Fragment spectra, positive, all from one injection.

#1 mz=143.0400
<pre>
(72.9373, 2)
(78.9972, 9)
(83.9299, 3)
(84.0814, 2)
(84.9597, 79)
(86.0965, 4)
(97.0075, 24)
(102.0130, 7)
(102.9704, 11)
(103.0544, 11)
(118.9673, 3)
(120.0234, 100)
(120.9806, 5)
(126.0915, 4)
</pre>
Unassigned. It comes off at 0.7 min.

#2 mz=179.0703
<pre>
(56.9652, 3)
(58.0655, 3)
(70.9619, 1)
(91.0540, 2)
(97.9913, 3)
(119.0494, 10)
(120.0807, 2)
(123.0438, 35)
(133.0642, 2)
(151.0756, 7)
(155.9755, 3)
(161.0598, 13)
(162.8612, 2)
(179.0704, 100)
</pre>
Ion C10H11O3+, likely [M+H]+ of C10H10O3; structure open. It comes off at 2.2 min.
Chance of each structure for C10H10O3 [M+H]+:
- 5,6-dihydroxy-2-methyl-2,3-dihydroinden-1-one, CC1Cc2cc(O)c(O)cc2C1=O: 18%
- 3-(3,4-dihydroxyphenyl)-2-methylprop-2-enal, CC(C=O)=Cc1ccc(O)c(O)c1: 4%
- 6,7-dihydroxy-3,4-dihydro-2H-naphthalen-1-one, O=C1CCCc2cc(O)c(O)cc21: 3%
- none of these: 75%

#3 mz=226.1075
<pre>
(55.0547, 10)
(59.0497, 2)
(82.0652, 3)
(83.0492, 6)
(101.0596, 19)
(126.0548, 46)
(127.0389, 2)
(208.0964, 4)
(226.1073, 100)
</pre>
Best ion formula, uncertain: C11H16NO4+. It comes off at 0.8 min.
Chance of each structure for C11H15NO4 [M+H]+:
- 5-(3-hydroxy-2-methyl-4-oxo-1-pyridinyl)pentanoic acid, Cc1c(O)c(=O)ccn1CCCCC(=O)O: 35%
- none of these: 65%

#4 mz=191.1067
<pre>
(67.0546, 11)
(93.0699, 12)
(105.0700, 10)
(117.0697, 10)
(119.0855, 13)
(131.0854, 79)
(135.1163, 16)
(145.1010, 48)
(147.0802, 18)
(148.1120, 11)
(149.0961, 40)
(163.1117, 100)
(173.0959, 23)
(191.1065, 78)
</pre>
Fragment formulas: 163.1117 C11H15O+, 145.1010 C11H13+, 131.0854 C10H11+. Composition C12H15O2+; not identified further. It comes off at 2.7 min.

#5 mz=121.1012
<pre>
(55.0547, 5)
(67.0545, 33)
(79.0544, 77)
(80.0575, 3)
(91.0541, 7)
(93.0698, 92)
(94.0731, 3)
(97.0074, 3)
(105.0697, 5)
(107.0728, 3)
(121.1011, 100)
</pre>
Composition C9H13+; not identified further. It comes off at 2.7 min.

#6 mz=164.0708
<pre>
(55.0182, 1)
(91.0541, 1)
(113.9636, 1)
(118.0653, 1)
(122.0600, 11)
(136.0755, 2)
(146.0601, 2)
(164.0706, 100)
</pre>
Ion C9H10NO2+, likely [M+H]+ of C9H9NO2; structure open. It comes off at 2.5 min.
Chance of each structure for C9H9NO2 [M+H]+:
- 7-Hydroxy-3,4-dihydrocarbostyril, O=C1CCc2ccc(O)cc2N1: 6%
- O=C1CCc2cc(O)ccc2N1: 3%
- O=C1CCc2cccc(O)c2N1: 3%
- none of these: 88%

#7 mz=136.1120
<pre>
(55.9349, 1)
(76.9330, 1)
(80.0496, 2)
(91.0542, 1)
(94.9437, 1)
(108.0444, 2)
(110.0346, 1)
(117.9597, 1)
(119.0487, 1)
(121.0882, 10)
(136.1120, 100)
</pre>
Composition C9H14N+; not identified further. It comes off at 0.8 min.

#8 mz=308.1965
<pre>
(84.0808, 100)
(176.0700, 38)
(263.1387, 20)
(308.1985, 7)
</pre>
Composition C16H26N3O3+; not identified further. It comes off at 2.1 min.

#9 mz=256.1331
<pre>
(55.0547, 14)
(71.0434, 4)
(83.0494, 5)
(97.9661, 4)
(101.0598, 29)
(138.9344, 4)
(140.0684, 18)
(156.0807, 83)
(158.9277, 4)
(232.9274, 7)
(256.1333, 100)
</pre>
Ion C16H18NO2+, likely [M]+ of C16H18NO2; structure open. Class: Pyridines and derivatives. It comes off at 2.5 min.
Chance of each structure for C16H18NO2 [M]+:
- O=C(O)CCCC[n+]1ccc(-c2ccccc2)cc1 (in silico): 18%
- O=C(O)CCCC[n+]1cccc(-c2ccccc2)c1 (in silico): 3%
- none of these: 79%

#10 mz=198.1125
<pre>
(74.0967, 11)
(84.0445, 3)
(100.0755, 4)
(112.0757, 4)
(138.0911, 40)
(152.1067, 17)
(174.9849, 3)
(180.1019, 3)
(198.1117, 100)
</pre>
Composition C10H16NO3+; not identified further. It comes off at 0.6 min.

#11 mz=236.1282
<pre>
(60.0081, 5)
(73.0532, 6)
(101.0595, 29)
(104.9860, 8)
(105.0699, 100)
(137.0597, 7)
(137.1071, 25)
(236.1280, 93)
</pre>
Composition C13H18NO3+; not identified further. It comes off at 0.8 min.

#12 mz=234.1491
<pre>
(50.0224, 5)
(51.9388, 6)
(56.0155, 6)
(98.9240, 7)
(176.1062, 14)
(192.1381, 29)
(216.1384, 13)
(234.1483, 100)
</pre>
Composition C14H20NO2+; not identified further. It comes off at 2.6 min.

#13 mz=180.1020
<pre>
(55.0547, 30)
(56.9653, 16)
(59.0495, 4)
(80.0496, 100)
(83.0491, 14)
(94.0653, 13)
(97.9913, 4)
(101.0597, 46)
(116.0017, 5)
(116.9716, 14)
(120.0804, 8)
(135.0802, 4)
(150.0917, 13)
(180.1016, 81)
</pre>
Fragments: 101.0597 C5H9O2+, 83.0491 C5H7O+, 80.0496 C5H6N+, 55.0547 C4H7+. Composition C10H14NO2+; not identified further. It comes off at 2.3 min.
Chance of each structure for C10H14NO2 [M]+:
- carboxybutylpyridinium, O=C(O)CCCC[n+]1ccccc1: 29%
- none of these: 71%

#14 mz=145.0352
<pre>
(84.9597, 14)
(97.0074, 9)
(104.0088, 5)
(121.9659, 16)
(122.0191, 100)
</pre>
Unknown. It comes off at 2.0 min.

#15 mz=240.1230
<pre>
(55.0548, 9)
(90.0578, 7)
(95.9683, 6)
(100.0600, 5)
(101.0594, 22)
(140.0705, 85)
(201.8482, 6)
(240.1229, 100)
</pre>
Composition C12H18NO4+; not identified further. It comes off at 1.0 min.
Chance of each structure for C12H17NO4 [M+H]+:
- CCc1c(O)c(=O)ccn1CCCCC(=O)O (in silico): 17%
- none of these: 83%

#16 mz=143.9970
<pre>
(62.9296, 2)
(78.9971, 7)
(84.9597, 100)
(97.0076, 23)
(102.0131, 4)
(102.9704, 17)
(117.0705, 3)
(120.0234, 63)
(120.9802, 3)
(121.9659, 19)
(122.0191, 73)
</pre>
Not annotated. It comes off at 2.4 min.

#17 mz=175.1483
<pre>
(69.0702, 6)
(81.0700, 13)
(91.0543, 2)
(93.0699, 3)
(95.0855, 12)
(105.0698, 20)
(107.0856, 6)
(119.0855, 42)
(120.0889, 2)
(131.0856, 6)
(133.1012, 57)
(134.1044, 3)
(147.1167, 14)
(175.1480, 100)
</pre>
Composition C13H19+; not identified further. It comes off at 2.6 min.
Chance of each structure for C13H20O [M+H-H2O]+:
- 2,5,5-trimethyl-1,3,6,7-tetrahydronaphthalen-2-ol, CC1(O)CC=C2C(=CCCC2(C)C)C1: 12%
- CC1=CC2=CC(O)CC(C)(C)C2CC1 (in silico): 3%
- none of these: 85%

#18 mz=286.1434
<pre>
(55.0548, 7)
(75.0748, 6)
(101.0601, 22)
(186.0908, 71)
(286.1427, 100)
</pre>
Composition C17H20NO3+; not identified further. It comes off at 2.2 min.

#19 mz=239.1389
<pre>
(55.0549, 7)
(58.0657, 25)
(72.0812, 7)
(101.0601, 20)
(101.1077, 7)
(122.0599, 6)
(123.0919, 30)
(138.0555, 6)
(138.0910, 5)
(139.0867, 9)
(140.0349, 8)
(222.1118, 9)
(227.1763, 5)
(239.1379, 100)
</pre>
Composition C12H19N2O3+; not identified further. It comes off at 0.5 min.

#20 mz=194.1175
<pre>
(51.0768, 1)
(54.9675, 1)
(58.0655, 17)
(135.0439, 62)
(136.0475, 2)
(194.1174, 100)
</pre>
Composition C11H16NO2+; not identified further. It comes off at 0.8 min.
Chance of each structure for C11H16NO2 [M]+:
- (4-carboxyphenyl)methyl-trimethylazanium, C[N+](C)(C)Cc1ccc(C(=O)O)cc1: 30%
- none of these: 70%

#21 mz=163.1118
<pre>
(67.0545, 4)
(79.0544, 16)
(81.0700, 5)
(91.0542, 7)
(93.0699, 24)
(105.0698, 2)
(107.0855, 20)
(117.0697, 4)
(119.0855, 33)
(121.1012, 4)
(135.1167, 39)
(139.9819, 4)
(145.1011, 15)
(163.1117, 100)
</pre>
Fragment formulas: 135.1167 C10H15+, 119.0855 C9H11+. Composition C11H15O+; not identified further. It comes off at 2.7 min.

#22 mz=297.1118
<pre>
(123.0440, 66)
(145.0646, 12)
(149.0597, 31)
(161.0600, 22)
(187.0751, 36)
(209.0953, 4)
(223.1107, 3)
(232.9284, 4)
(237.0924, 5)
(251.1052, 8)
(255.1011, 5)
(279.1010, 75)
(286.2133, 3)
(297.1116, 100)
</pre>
Composition C18H17O4+; not identified further. It comes off at 2.7 min.

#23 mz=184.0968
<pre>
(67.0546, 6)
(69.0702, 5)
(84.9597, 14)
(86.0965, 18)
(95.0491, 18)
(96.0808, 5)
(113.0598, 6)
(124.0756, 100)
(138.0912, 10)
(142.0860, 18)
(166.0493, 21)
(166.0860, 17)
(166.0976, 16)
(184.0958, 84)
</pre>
Fragment formulas: 166.0860 C9H12NO2+, 142.0860 C7H12NO2+, 138.0912 C8H12NO+, 124.0756 C7H10NO+, 95.0491 C6H7O+, 86.0965 C5H12N+. Composition C9H14NO3+; not identified further. It comes off at 0.5 min.

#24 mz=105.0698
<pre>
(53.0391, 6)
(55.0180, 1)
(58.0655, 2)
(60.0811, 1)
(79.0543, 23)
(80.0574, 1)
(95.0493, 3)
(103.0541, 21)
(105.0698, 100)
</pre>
Fragment formulas: 79.0543 C6H7+, 53.0391 C4H5+. Composition C8H9+; not identified further. It comes off at 0.8 min.

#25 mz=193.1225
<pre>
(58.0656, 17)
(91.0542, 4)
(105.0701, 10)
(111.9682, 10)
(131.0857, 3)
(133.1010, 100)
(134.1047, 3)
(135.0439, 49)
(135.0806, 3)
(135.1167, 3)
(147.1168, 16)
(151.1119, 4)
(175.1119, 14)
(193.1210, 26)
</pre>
Main product ions: 135.0439 C8H7O2+, 133.1010 C10H13+. Composition C12H17O2+; not identified further. It comes off at 2.6 min.

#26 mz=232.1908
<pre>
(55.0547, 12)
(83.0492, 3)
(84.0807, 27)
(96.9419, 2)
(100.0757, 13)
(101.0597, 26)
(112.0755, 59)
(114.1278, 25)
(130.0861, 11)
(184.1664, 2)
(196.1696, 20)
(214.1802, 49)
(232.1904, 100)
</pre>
Fragments: 214.1802 C12H24NO2+, 112.0755 C6H10NO+, 101.0597 C5H9O2+, 84.0807 C5H10N+. Ion C12H26NO3+, likely [M+H]+ of C12H25NO3; structure open. It comes off at 2.7 min.

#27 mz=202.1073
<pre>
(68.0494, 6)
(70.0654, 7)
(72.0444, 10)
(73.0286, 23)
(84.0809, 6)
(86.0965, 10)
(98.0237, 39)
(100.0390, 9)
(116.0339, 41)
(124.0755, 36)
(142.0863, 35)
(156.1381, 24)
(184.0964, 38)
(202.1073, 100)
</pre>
Fragments: 184.0964 C9H14NO3+, 142.0863 C7H12NO2+, 124.0755 C7H10NO+, 116.0339 C4H6NO3+, 98.0237 C4H4NO2+, 73.0286 C3H5O2+. Composition C9H16NO4+; not identified further. Class: Organooxygen compounds. It comes off at 0.6 min.

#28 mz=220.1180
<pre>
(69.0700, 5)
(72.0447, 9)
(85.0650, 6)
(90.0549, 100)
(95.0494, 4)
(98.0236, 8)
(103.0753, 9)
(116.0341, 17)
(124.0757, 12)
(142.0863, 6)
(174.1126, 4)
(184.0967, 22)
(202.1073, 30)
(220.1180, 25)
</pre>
Fragments: 202.1073 C9H16NO4+, 184.0967 C9H14NO3+, 116.0341 C4H6NO3+, 90.0549 C3H8NO2+. Putatively pantothenic acid (C9H17NO5, [M+H]+): CC(C)(CO)C(O)C(=O)NCCC(=O)O. Compound class: Organic oxygen compounds > Organooxygen compounds. It comes off at 0.6 min.

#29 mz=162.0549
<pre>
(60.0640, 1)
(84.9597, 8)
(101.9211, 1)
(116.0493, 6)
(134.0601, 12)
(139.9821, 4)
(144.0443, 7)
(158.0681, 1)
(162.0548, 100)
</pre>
Peaks explained: 144.0443 C9H6NO+, 134.0601 C8H8NO+. Ion C9H8NO2+, likely [M+H]+ of C9H7NO2; structure open. It comes off at 1.6 min.

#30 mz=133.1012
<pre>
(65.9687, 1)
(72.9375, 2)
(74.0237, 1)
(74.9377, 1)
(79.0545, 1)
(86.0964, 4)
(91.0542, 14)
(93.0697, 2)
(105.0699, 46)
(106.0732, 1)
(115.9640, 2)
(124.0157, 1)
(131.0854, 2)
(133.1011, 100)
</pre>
Composition C10H13+; not identified further. It comes off at 2.6 min.

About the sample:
Organism or sample type: Rattus
MS platform: Q Exactive
Preparation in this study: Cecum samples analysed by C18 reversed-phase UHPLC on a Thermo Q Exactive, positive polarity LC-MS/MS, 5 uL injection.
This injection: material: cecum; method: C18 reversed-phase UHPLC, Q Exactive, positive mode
Project: SEED - Rat Cecum
Tags: SEED, CMI, rat, cecum
MassIVE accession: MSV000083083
